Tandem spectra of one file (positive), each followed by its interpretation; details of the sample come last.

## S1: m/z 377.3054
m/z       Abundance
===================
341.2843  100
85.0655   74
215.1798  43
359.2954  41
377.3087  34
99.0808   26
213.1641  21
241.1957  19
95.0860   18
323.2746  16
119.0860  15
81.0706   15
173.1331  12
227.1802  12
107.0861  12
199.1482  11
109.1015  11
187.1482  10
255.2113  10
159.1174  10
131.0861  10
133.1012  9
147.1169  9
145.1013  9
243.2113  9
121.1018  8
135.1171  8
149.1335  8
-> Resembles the [M+H-H2O]+ spectrum of cholic acid (CC(CCC(=O)O)C1CCC2C3C(O)CC4CC(O)CCC4(C)C3CC(O)C12C, m/z 391.2843); the precursor differs by +H2 -O. Ion formula C24H41O3+. The link is tentative. Observed at 287 s.
Assigned peaks: 81.0706: C6H9+ | 85.0655: C5H9O+ | 95.0860: C7H11+ | 107.0861: C8H11+ | 109.1015: C8H13+ | 119.0860: C9H11+ | 121.1018: C9H13+ | 131.0861: C10H11+ | 133.1012: C10H13+ | 135.1171: C10H15+ | 145.1013: C11H13+ | 147.1169: C11H15+ | 149.1335: C11H17+ | 159.1174: C12H15+ | 173.1331: C13H17+ | 187.1482: C14H19+ | 199.1482: C15H19+ | 215.1798: C16H23+ | 323.2746: C24H35+ loss of 3 H2O | 341.2843: C24H37O+ loss of 2 H2O | 359.2954: C24H39O2+ loss of H2O | 377.3087: C24H41O3+ (precursor)

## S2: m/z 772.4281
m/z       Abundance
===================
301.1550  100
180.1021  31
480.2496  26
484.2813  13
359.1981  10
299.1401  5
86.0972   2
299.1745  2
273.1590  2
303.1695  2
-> No confident match or formula. Observed at 285 s.

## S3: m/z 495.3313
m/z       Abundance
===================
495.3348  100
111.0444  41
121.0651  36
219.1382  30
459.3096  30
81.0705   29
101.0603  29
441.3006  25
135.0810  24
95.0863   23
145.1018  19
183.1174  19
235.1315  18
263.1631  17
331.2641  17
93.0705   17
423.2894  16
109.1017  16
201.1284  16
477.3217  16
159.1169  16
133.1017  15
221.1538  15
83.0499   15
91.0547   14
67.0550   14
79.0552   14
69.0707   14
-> Tentative composition C28H47O7+. Estimated probability 0.88. Observed at 283 s.
Assigned peaks: 67.0550: C5H7+ | 69.0707: C5H9+ | 79.0552: C6H7+ | 81.0705: C6H9+ | 83.0499: C5H7O+ | 91.0547: C7H7+ | 93.0705: C7H9+ | 95.0863: C7H11+ | 101.0603: C5H9O2+ | 109.1017: C8H13+ | 111.0444: C6H7O2+ | 121.0651: C8H9O+ | 133.1017: C10H13+ | 135.0810: C9H11O+ | 145.1018: C11H13+ | 159.1169: C12H15+ | 183.1174: C14H15+ | 201.1284: C14H17O+ | 219.1382: C14H19O2+ | 221.1538: C14H21O2+ | 331.2641: C22H35O2+ | 423.2894: C28H39O3+ loss of H8O4 | 441.3006: C28H41O4+ loss of 3 H2O | 477.3217: C28H45O6+ loss of H2O | 495.3348: C28H47O7+ (precursor)

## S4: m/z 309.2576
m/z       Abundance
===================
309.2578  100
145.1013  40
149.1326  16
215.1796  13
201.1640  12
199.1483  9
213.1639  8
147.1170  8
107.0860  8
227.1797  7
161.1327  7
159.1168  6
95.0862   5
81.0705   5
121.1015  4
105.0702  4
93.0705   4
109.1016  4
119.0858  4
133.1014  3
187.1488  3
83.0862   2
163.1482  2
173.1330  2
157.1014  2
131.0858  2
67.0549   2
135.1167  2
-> Composition C23H33+; not identified further. May be an in-source fragment. Estimated probability 0.98. Observed at 282 s.
Assigned peaks: 67.0549: C5H7+ | 81.0705: C6H9+ | 83.0862: C6H11+ | 93.0705: C7H9+ | 95.0862: C7H11+ | 105.0702: C8H9+ | 107.0860: C8H11+ | 109.1016: C8H13+ | 119.0858: C9H11+ | 121.1015: C9H13+ | 131.0858: C10H11+ | 133.1014: C10H13+ | 135.1167: C10H15+ | 145.1013: C11H13+ | 147.1170: C11H15+ | 149.1326: C11H17+ | 157.1014: C12H13+ | 159.1168: C12H15+ | 161.1327: C12H17+ | 163.1482: C12H19+ | 173.1330: C13H17+ | 187.1488: C14H19+ | 199.1483: C15H19+ | 201.1640: C15H21+ | 213.1639: C16H21+ loss of C7H12 | 215.1796: C16H23+ loss of C7H10 | 227.1797: C17H23+ loss of C6H10 | 309.2578: C23H33+ (precursor)

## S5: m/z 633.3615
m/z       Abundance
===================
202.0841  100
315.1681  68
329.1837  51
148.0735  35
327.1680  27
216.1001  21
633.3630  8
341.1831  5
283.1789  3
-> Not annotated. Observed at 282 s.

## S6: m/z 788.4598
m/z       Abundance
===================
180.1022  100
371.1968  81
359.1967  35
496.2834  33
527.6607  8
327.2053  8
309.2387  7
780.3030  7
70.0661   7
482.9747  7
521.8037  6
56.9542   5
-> No annotation. Observed at 286 s.

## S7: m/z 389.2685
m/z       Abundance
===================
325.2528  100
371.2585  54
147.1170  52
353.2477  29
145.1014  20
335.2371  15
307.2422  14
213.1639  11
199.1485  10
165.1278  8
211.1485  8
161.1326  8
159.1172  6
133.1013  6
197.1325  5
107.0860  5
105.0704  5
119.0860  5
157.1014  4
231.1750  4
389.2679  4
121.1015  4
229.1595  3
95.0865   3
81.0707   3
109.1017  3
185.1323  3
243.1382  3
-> Composition C24H37O4+; not identified further. Class: Steroids and steroid derivatives. Estimated probability 1.00. Observed at 281 s.
Assigned peaks: 105.0704: C8H9+ | 107.0860: C8H11+ | 119.0860: C9H11+ | 133.1013: C10H13+ | 145.1014: C11H13+ | 147.1170: C11H15+ | 157.1014: C12H13+ | 159.1172: C12H15+ | 161.1326: C12H17+ | 165.1278: C11H17O+ | 197.1325: C15H17+ | 199.1485: C15H19+ | 211.1485: C16H19+ | 213.1639: C16H21+ | 307.2422: C23H31+ loss of CH6O4 | 325.2528: C23H33O+ loss of CH2O2 + H2O | 335.2371: C24H31O+ loss of 3 H2O | 353.2477: C24H33O2+ loss of 2 H2O | 371.2585: C24H35O3+ loss of H2O | 389.2679: C24H37O4+ (precursor)

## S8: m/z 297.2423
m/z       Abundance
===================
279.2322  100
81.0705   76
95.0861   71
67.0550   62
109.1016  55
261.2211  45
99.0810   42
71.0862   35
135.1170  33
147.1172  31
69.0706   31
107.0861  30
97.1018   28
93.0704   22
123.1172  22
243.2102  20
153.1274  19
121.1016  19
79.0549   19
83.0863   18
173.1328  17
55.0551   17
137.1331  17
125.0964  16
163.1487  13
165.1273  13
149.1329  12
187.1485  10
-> Composition C18H33O3+; not identified further. Estimated probability 1.00. Observed at 283 s.
Assigned peaks: 55.0551: C4H7+ | 67.0550: C5H7+ | 69.0706: C5H9+ | 71.0862: C5H11+ | 79.0549: C6H7+ | 81.0705: C6H9+ | 83.0863: C6H11+ | 93.0704: C7H9+ | 95.0861: C7H11+ | 97.1018: C7H13+ | 99.0810: C6H11O+ | 107.0861: C8H11+ | 109.1016: C8H13+ | 121.1016: C9H13+ | 123.1172: C9H15+ | 125.0964: C8H13O+ | 135.1170: C10H15+ | 137.1331: C10H17+ | 147.1172: C11H15+ | 149.1329: C11H17+ | 153.1274: C10H17O+ | 163.1487: C12H19+ | 165.1273: C11H17O+ | 279.2322: C18H31O2+ loss of H2O

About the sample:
Organism: Homo sapiens
MS platform: Q Exactive
Study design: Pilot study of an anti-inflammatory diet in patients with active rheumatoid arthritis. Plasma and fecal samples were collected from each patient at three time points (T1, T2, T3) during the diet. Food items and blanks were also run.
Material: feces
Method: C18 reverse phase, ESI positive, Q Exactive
Treatment: anti-inflammatory diet
Time: visit T1
Extract: methanol-water (1:1)
Clinical group: rheumatoid arthritis
Project: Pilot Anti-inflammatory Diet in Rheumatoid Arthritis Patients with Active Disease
